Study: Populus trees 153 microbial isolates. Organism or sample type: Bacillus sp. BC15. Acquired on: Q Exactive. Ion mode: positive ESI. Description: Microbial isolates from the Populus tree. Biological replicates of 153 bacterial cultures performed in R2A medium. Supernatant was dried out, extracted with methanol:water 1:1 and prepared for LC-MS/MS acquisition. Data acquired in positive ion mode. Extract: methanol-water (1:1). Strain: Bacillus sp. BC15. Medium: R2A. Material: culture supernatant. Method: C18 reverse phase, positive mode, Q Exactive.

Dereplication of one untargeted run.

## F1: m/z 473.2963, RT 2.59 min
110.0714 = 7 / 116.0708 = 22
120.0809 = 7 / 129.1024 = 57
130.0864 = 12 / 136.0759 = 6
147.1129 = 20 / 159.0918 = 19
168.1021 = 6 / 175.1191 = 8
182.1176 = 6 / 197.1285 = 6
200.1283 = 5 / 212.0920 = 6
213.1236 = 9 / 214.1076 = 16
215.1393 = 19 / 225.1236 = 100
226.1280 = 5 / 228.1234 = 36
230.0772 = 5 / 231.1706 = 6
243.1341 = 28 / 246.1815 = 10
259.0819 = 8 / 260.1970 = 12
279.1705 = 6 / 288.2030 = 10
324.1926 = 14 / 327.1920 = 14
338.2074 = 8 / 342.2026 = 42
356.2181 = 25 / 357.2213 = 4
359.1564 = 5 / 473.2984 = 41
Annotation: C22H41N4O7+; most likely C22H40N4O7 as [M+H]+. No structure assigned.
Peak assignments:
- 110.0714 C5H8N3+
- 116.0708 C5H10NO2+
- 130.0864 C6H12NO2+
- 136.0759 C8H10NO+
- 147.1129 C6H15N2O2+
- 159.0918 C10H11N2+
- 168.1021 C9H14NO2+
- 175.1191 C6H15N4O2+
- 182.1176 C10H16NO2+
- 197.1285 C10H17N2O2+
- 200.1283 C10H18NO3+
- 212.0920 C10H14NO4+
- 213.1236 C10H17N2O3+
- 214.1076 C10H16NO4+
- 215.1393 C10H19N2O3+
- 225.1236 C11H17N2O3+
- 228.1234 C11H18NO4+
- 230.0772 C8H12N3O5+
- 231.1706 C11H23N2O3+
- 243.1341 C11H19N2O4+
- 246.1815 C11H24N3O3+
- 260.1970 C12H26N3O3+
- 279.1705 C15H23N2O3+ (C7H18N2O4 lost)
- 324.1926 C16H26N3O4+ (C6H15NO3 lost)
- 327.1920 C16H27N2O5+ (C6H14N2O2 lost)
- 338.2074 C17H28N3O4+ (C5H13NO3 lost)
- 342.2026 C16H28N3O5+ (C6H13NO2 lost)
- 356.2181 C17H30N3O5+ (C5H11NO2 lost)
- 359.1564 C14H23N4O7+ (C8H18 lost)
- 473.2984 C22H41N4O7+ precursor

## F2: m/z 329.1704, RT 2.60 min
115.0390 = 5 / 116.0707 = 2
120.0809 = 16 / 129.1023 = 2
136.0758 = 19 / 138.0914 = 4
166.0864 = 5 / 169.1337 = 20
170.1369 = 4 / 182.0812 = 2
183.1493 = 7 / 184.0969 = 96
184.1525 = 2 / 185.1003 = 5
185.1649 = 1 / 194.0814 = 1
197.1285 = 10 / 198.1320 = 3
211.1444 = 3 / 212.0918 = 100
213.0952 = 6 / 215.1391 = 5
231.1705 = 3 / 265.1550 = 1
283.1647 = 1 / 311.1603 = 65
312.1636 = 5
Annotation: C15H25N2O6+; most likely C15H24N2O6 as [M+H]+. No structure assigned.
Peak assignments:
- 115.0390 C5H7O3+
- 136.0758 C8H10NO+ (C7H15NO5 lost)
- 138.0914 C8H12NO+ (C7H13NO5 lost)
- 166.0864 C9H12NO2+ (C6H13NO4 lost)
- 169.1337 C9H17N2O+ (C6H8O5 lost)
- 183.1493 C10H19N2O+ (C5H6O5 lost)
- 184.0969 C9H14NO3+ (C6H11NO3 lost)
- 197.1285 C10H17N2O2+ (C5H8O4 lost)
- 212.0918 C10H14NO4+ (C5H11NO2 lost)
- 215.1391 C10H19N2O3+ (C5H6O3 lost)
- 311.1603 C15H23N2O5+ (H2O lost)
Structure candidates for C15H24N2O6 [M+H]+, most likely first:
- CC(C)C(NC(=O)C1CCCN1C(=O)CCCC(=O)O)C(=O)O (in silico) 0.21
- something else 0.79

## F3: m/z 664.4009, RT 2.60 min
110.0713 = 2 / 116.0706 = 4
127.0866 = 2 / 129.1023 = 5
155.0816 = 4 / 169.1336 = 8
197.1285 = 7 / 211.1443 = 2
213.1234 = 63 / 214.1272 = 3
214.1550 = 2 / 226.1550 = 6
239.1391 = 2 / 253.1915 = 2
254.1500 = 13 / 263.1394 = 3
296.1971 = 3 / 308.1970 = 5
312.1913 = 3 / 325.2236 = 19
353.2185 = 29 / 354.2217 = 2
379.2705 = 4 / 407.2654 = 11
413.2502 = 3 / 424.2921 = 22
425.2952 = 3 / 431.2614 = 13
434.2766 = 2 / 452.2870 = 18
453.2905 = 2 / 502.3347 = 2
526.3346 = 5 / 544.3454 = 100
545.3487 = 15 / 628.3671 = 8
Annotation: C32H54N7O8+; most likely C32H53N7O8 as [M+H]+. No structure assigned.
Peak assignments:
- 155.0816 C7H11N2O2+
- 169.1336 C9H17N2O+
- 197.1285 C10H17N2O2+
- 213.1234 C10H17N2O3+
- 226.1550 C11H20N3O2+
- 254.1500 C12H20N3O3+
- 308.1970 C16H26N3O3+
- 431.2614 C18H35N6O6+
- 452.2870 C22H38N5O5+
- 526.3346 C24H44N7O6+ (C8H10O2 lost)
- 544.3454 C24H46N7O7+ (C8H8O lost)

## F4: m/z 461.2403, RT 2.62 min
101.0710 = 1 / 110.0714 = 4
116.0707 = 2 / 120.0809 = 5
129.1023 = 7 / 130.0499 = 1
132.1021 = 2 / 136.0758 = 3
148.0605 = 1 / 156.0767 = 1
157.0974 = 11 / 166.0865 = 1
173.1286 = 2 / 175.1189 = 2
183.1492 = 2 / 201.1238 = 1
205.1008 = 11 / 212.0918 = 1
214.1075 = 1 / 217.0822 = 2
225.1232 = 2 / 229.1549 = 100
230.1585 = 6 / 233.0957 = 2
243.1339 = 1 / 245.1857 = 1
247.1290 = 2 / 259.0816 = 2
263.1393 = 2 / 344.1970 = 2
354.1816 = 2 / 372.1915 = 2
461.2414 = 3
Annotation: Ion formula C20H37N4O6S+; adduct and structure open. Class: Carboxylic acids and derivatives.
Peak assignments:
- 157.0974 C7H13N2O2+
- 229.1549 C11H21N2O3+
- 461.2414 C20H37N4O6S+ precursor

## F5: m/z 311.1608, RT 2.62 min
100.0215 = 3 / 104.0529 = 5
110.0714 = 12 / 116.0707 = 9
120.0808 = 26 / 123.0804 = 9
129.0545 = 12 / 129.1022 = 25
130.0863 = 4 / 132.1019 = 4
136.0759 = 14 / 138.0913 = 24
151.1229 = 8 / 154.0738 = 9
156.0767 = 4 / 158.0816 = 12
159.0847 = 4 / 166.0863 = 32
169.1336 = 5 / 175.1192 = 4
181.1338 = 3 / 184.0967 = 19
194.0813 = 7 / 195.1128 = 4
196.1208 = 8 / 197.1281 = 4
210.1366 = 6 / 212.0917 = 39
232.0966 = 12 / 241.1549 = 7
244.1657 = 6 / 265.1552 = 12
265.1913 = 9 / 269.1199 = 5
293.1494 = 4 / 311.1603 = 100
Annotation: Precursor ion composition C15H23N2O5+; no structure assigned. Possibly an in-source product of F2.
Peak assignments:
- 116.0707 C5H10NO2+ (C10H13NO3 lost)
- 123.0804 C8H11O+ (C7H12N2O4 lost)
- 129.0545 C6H9O3+ (C9H14N2O2 lost)
- 130.0863 C6H12NO2+ (C9H11NO3 lost)
- 132.1019 C6H14NO2+ (C9H9NO3 lost)
- 136.0759 C8H10NO+ (C7H13NO4 lost)
- 138.0913 C8H12NO+ (C7H11NO4 lost)
- 151.1229 C9H15N2+ (C6H8O5 lost)
- 154.0738 C7H10N2O2+•
- 158.0816 C7H12NO3+ (C8H11NO2 lost)
- 166.0863 C9H12NO2+ (C6H11NO3 lost)
- 169.1336 C9H17N2O+ (C6H6O4 lost)
- 181.1338 C10H17N2O+ (C5H6O4 lost)
- 184.0967 C9H14NO3+ (C6H9NO2 lost)
- 194.0813 C10H12NO3+ (C5H11NO2 lost)
- 195.1128 C10H15N2O2+ (C5H8O3 lost)
- 196.1208 C10H16N2O2+•
- 197.1281 C10H17N2O2+ (C5H6O3 lost)
- 210.1366 C11H18N2O2+•
- 212.0917 C10H14NO4+ (C5H9NO lost)
- 232.0966 C13H14NO3+ (C2H9NO2 lost)
- 241.1549 C12H21N2O3+ (C3H2O2 lost)
- 265.1552 C14H21N2O3+ (CH2O2 lost)
- 293.1494 C15H21N2O4+ (H2O lost)
- 311.1603 C15H23N2O5+ precursor

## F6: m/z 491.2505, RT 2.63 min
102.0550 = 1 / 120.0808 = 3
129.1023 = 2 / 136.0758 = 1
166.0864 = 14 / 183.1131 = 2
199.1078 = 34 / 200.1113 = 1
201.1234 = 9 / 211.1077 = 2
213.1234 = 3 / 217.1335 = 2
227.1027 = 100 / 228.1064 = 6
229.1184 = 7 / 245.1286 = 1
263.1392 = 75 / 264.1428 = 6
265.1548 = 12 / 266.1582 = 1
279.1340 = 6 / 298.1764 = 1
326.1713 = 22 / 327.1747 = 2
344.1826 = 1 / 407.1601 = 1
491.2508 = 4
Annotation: C24H35N4O7+; most likely C24H34N4O7 as [M+H]+. No structure assigned.
Peak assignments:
- 166.0864 C9H12NO2+
- 199.1078 C9H15N2O3+
- 201.1234 C9H17N2O3+
- 227.1027 C10H15N2O4+
- 229.1184 C10H17N2O4+
- 263.1392 C14H19N2O3+
- 265.1548 C14H21N2O3+
- 279.1340 C14H19N2O4+
- 326.1713 C15H24N3O5+ (C9H11NO2 lost)
- 491.2508 C24H35N4O7+ precursor
Structure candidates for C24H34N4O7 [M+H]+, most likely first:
- CC(C)C(NC(=O)C(CCC(=O)O)NC(=O)C1CCCN1)C(=O)NC(Cc1ccccc1)C(=O)O (in silico) 0.13
- something else 0.87

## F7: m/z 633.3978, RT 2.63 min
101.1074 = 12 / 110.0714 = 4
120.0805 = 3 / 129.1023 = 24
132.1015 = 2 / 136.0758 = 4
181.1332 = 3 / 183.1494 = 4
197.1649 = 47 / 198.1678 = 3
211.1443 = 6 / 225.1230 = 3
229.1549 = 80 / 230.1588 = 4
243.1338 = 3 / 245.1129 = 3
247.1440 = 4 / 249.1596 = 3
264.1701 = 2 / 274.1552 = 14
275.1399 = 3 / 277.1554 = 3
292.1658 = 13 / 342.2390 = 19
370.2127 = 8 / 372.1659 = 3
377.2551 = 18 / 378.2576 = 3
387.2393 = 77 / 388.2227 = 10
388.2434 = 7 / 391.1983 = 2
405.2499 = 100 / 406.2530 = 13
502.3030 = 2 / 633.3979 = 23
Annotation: C32H53N6O7+; most likely C32H52N6O7 as [M+H]+. No structure assigned.
Peak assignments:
- 101.1074 C5H13N2+
- 110.0714 C5H8N3+
- 183.1494 C10H19N2O+
- 197.1649 C11H21N2O+
- 211.1443 C11H19N2O2+
- 229.1549 C11H21N2O3+
- 274.1552 C15H20N3O2+
- 292.1658 C15H22N3O3+
- 342.2390 C17H32N3O4+
- 370.2127 C21H28N3O3+
- 388.2227 C21H30N3O4+
- 405.2499 C21H33N4O4+
- 633.3979 C32H53N6O7+ precursor

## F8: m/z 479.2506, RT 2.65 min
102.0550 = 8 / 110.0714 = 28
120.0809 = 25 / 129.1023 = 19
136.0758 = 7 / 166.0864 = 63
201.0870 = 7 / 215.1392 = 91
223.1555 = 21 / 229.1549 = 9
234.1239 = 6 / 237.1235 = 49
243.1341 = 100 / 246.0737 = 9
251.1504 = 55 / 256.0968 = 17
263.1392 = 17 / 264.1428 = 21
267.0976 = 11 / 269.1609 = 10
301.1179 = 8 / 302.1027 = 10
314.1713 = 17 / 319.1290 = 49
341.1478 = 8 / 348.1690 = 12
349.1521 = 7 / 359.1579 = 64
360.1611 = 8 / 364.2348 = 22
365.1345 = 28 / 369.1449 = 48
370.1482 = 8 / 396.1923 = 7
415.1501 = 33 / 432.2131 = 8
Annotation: C23H35N4O7+; most likely C23H34N4O7 as [M+H]+. No structure assigned.
Peak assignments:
- 102.0550 C4H8NO2+
- 110.0714 C5H8N3+
- 136.0758 C8H10NO+
- 166.0864 C9H12NO2+
- 201.0870 C8H13N2O4+
- 215.1392 C10H19N2O3+
- 223.1555 C11H19N4O+
- 229.1549 C11H21N2O3+
- 234.1239 C12H16N3O2+
- 237.1235 C12H17N2O3+
- 243.1341 C11H19N2O4+
- 251.1504 C12H19N4O2+
- 256.0968 C15H14NO3+
- 263.1392 C14H19N2O3+
- 267.0976 C12H15N2O5+
- 269.1609 C12H21N4O3+
- 301.1179 C16H17N2O4+ (C7H18N2O3 lost)
- 302.1027 C16H16NO5+ (C7H19N3O2 lost)
- 314.1713 C14H24N3O5+ (C9H11NO2 lost)
- 319.1290 C16H19N2O5+ (C7H16N2O2 lost)
- 348.1690 C18H24N2O5+•
- 359.1579 C14H23N4O7+ (C9H12 lost)
- 364.2348 C20H32N2O4+•
- 365.1345 C17H21N2O7+ (C6H14N2 lost)
- 369.1449 C20H21N2O5+ (C3H14N2O2 lost)
- 396.1923 C22H26N3O4+ (CH9NO3 lost)
- 432.2131 C22H30N3O6+ (CH5NO lost)

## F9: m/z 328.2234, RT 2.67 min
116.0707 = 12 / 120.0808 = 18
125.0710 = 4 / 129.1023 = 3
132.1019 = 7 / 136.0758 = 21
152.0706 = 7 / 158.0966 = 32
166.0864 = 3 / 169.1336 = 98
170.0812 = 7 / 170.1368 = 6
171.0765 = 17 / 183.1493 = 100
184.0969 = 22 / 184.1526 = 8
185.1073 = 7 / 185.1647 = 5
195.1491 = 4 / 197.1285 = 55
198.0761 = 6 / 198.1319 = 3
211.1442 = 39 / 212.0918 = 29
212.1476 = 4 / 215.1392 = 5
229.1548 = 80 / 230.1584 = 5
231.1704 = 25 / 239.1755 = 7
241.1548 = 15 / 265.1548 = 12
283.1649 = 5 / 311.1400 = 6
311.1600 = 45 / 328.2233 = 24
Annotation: C16H30N3O4+; most likely C16H29N3O4 as [M+H]+. No structure assigned. Class: Carboxylic acids and derivatives.
Peak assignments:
- 116.0707 C5H10NO2+
- 125.0710 C6H9N2O+
- 132.1019 C6H14NO2+ (C10H16N2O2 lost)
- 136.0758 C8H10NO+ (C8H20N2O3 lost)
- 152.0706 C8H10NO2+ (C8H20N2O2 lost)
- 158.0966 C11H12N+ (C5H18N2O4 lost)
- 169.1336 C9H17N2O+ (C7H13NO3 lost)
- 170.0812 C8H12NO3+ (C8H18N2O lost)
- 171.0765 C7H11N2O3+ (C9H19NO lost)
- 183.1493 C10H19N2O+ (C6H11NO3 lost)
- 184.0969 C9H14NO3+ (C7H16N2O lost)
- 185.1647 C10H21N2O+ (C6H9NO3 lost)
- 197.1285 C10H17N2O2+ (C6H13NO2 lost)
- 198.0761 C9H12NO4+ (C7H18N2 lost)
- 211.1442 C11H19N2O2+ (C5H11NO2 lost)
- 212.0918 C10H14NO4+ (C6H16N2 lost)
- 215.1392 C10H19N2O3+ (C6H11NO lost)
- 229.1548 C11H21N2O3+ (C5H9NO lost)
- 231.1704 C11H23N2O3+ (C5H7NO lost)
- 239.1755 C13H23N2O2+ (C3H7NO2 lost)
- 241.1548 C12H21N2O3+ (C4H9NO lost)
- 265.1548 C14H21N2O3+ (C2H9NO lost)
- 283.1649 C14H23N2O4+ (C2H7N lost)
- 328.2233 C16H30N3O4+ precursor
Structure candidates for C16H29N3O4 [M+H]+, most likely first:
- Diprotin B, CC(C)CC(NC(=O)C1CCCN1C(=O)C(N)C(C)C)C(=O)O 0.19
- CCC(C)C(NC(=O)C1CCCN1C(=O)C(N)C(C)C)C(=O)O 0.09
- something else 0.72

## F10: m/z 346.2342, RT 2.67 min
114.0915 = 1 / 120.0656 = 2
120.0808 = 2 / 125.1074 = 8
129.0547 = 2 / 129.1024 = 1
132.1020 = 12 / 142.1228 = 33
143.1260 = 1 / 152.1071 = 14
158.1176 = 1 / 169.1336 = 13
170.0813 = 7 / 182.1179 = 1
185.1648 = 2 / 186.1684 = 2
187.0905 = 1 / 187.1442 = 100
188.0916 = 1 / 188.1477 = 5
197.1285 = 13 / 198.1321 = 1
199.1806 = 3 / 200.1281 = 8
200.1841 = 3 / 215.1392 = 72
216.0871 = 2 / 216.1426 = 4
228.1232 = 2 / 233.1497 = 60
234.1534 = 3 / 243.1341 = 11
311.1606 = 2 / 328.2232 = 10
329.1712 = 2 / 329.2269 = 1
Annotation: C16H32N3O5+; most likely C16H31N3O5 as [M+H]+. No structure assigned.
Peak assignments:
- 125.1074 C7H13N2+
- 132.1020 C6H14NO2+
- 142.1228 C8H16NO+
- 152.1071 C9H14NO+ (C7H18N2O4 lost)
- 169.1336 C9H17N2O+ (C7H15NO4 lost)
- 170.0813 C8H12NO3+ (C8H20N2O2 lost)
- 187.1442 C9H19N2O2+ (C7H13NO3 lost)
- 197.1285 C10H17N2O2+ (C6H15NO3 lost)
- 200.1281 C10H18NO3+ (C6H14N2O2 lost)
- 215.1392 C10H19N2O3+ (C6H13NO2 lost)
- 233.1497 C10H21N2O4+ (C6H11NO lost)
- 243.1341 C11H19N2O4+ (C5H13NO lost)
- 328.2232 C16H30N3O4+ (H2O lost)

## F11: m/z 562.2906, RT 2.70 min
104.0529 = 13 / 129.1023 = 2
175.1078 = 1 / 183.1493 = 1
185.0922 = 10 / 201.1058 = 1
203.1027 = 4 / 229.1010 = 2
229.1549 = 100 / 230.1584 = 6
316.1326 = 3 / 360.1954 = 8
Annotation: C24H44N5O8S+; most likely C24H43N5O8S as [M+H]+. No structure assigned.
Peak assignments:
- 104.0529 C4H10NS+
- 185.0922 C8H13N2O3+
- 203.1027 C8H15N2O4+
- 229.1549 C11H21N2O3+
- 360.1954 C16H30N3O4S+

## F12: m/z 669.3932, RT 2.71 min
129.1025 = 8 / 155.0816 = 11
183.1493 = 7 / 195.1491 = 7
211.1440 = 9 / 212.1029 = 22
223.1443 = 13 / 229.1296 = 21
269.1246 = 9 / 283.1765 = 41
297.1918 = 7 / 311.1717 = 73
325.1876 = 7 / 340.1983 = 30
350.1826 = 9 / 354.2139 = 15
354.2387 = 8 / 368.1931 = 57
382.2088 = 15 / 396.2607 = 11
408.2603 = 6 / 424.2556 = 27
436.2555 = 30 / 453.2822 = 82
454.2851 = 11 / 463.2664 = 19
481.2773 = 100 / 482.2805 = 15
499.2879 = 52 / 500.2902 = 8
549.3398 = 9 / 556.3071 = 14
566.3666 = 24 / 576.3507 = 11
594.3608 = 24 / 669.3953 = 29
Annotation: C30H53N8O9+; most likely C30H52N8O9 as [M+H]+. No structure assigned.
Peak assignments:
- 155.0816 C7H11N2O2+
- 183.1493 C10H19N2O+
- 195.1491 C11H19N2O+
- 211.1440 C11H19N2O2+
- 212.1029 C9H14N3O3+
- 223.1443 C12H19N2O2+
- 229.1296 C9H17N4O3+
- 269.1246 C11H17N4O4+
- 311.1717 C14H23N4O4+
- 340.1983 C15H26N5O4+
- 354.2387 C18H32N3O4+
- 481.2773 C22H37N6O6+ (C8H16N2O3 lost)
- 499.2879 C22H39N6O7+ (C8H14N2O2 lost)
- 549.3398 C27H45N6O6+ (C3H8N2O3 lost)
- 566.3666 C27H48N7O6+ (C3H5NO3 lost)
- 576.3507 C28H46N7O6+ (C2H7NO3 lost)
- 594.3608 C28H48N7O7+ (C2H5NO2 lost)
- 669.3953 C30H53N8O9+ precursor

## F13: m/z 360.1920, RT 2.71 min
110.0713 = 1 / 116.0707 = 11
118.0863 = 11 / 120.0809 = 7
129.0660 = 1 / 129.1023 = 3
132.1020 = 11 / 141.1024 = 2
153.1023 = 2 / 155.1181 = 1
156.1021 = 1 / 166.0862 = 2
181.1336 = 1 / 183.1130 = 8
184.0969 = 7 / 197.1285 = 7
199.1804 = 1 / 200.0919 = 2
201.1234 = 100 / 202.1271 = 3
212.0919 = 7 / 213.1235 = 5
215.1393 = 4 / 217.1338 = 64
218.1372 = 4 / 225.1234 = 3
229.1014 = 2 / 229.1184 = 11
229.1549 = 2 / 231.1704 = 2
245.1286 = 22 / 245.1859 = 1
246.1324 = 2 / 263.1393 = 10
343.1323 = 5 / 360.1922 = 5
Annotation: C19H26N3O4+; most likely C19H25N3O4 as [M+H]+. No structure assigned.
Peak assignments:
- 116.0707 C5H10NO2+
- 118.0863 C5H12NO2+
- 132.1020 C6H14NO2+
- 183.1130 C9H15N2O2+ (C10H11NO2 lost)
- 184.0969 C9H14NO3+ (C10H12N2O lost)
- 197.1285 C10H17N2O2+ (C9H9NO2 lost)
- 201.1234 C9H17N2O3+ (C10H9NO lost)
- 212.0919 C10H14NO4+ (C9H12N2 lost)
- 213.1235 C10H17N2O3+ (C9H9NO lost)
- 217.1338 C13H17N2O+ (C6H9NO3 lost)
- 229.1184 C10H17N2O4+ (C9H9N lost)
- 245.1286 C14H17N2O2+ (C5H9NO2 lost)
- 263.1393 C14H19N2O3+ (C5H7NO lost)
- 360.1922 C19H26N3O4+ precursor
Structure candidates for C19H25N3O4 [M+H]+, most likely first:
- Pro-Phe-Pro, O=C(NC(Cc1ccccc1)C(=O)N1CCCC1C(=O)O)C1CCCN1 0.46
- Phe-Pro-Pro, NC(Cc1ccccc1)C(=O)N1CCCC1C(=O)N1CCCC1C(=O)O 0.19
- something else 0.35

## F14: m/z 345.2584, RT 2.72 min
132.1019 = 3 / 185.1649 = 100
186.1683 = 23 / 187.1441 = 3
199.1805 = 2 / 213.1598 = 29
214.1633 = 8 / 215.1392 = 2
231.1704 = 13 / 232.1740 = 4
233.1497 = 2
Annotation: Not annotated.

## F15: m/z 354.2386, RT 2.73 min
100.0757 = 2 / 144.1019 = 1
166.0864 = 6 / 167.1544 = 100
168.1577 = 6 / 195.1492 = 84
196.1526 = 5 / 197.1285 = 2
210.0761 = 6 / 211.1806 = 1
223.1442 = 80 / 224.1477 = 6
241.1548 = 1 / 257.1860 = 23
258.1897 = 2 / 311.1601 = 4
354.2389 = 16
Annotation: C18H32N3O4+; most likely C18H31N3O4 as [M+H]+. No structure assigned.
Peak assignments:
- 166.0864 C9H12NO2+ (C9H20N2O2 lost)
- 167.1544 C10H19N2+ (C8H13NO4 lost)
- 195.1492 C11H19N2O+ (C7H13NO3 lost)
- 210.0761 C10H12NO4+ (C8H20N2 lost)
- 223.1442 C12H19N2O2+ (C6H13NO2 lost)
- 257.1860 C13H25N2O3+ (C5H7NO lost)
- 354.2389 C18H32N3O4+ precursor

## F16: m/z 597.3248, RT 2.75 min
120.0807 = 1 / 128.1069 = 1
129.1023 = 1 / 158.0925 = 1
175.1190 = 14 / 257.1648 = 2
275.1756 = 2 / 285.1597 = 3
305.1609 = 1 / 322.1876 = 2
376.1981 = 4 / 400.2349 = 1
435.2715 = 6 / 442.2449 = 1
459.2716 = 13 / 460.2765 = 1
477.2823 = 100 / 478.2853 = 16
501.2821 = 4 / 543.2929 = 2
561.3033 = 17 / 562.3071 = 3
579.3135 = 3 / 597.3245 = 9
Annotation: Not annotated.

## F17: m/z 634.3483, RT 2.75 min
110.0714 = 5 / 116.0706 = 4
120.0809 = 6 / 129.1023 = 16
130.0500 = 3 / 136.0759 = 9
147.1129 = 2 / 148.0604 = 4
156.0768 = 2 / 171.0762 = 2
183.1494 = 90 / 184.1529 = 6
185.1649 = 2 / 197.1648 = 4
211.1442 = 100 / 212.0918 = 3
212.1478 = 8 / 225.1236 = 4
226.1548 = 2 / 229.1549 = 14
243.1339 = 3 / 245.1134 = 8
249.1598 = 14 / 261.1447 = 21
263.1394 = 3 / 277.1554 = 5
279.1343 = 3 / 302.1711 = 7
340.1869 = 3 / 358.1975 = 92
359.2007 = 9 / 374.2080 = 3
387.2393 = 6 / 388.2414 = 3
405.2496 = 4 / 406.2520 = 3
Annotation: C31H48N5O9+; most likely C31H47N5O9 as [M+H]+. No structure assigned. Class: Polypeptides.
Peak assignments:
- 110.0714 C5H8N3+
- 136.0759 C8H10NO+
- 183.1494 C10H19N2O+
- 197.1648 C11H21N2O+
- 211.1442 C11H19N2O2+
- 225.1236 C11H17N2O3+
- 229.1549 C11H21N2O3+
- 245.1134 C10H17N2O5+
- 249.1598 C14H21N2O2+
- 261.1447 C11H21N2O5+
- 277.1554 C15H21N2O3+
- 302.1711 C13H24N3O5+
- 358.1975 C16H28N3O6+

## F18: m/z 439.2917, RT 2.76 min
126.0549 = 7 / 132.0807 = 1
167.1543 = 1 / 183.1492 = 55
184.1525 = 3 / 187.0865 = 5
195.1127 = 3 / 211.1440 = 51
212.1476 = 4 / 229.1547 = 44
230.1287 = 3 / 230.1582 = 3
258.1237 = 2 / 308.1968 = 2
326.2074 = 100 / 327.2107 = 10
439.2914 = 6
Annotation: C22H39N4O5+; most likely C22H38N4O5 as [M+H]+. No structure assigned.
Peak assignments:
- 126.0549 C6H8NO2+
- 183.1492 C10H19N2O+
- 187.0865 C11H11N2O+
- 211.1440 C11H19N2O2+
- 229.1547 C11H21N2O3+
- 326.2074 C16H28N3O4+ (C6H11NO lost)
- 439.2914 C22H39N4O5+ precursor
Structure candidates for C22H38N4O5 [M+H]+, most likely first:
- CC(C)CC(N)C(=O)N1CCCC1C(=O)N1CCCC1C(=O)NC(CC(C)C)C(=O)O 0.09
- CCC(C)C(N)C(=O)N1CCCC1C(=O)N1CCCC1C(=O)NC(CC(C)C)C(=O)O (in silico) 0.07
- CCC(C)C(NC(=O)C1CCCN1C(=O)C1CCCN1C(=O)C(N)CC(C)C)C(=O)O (in silico) 0.04
- CCC(C)C(N)C(=O)N1CCCC1C(=O)N1CCCC1C(=O)NC(C(=O)O)C(C)CC (in silico) 0.04
- something else 0.76
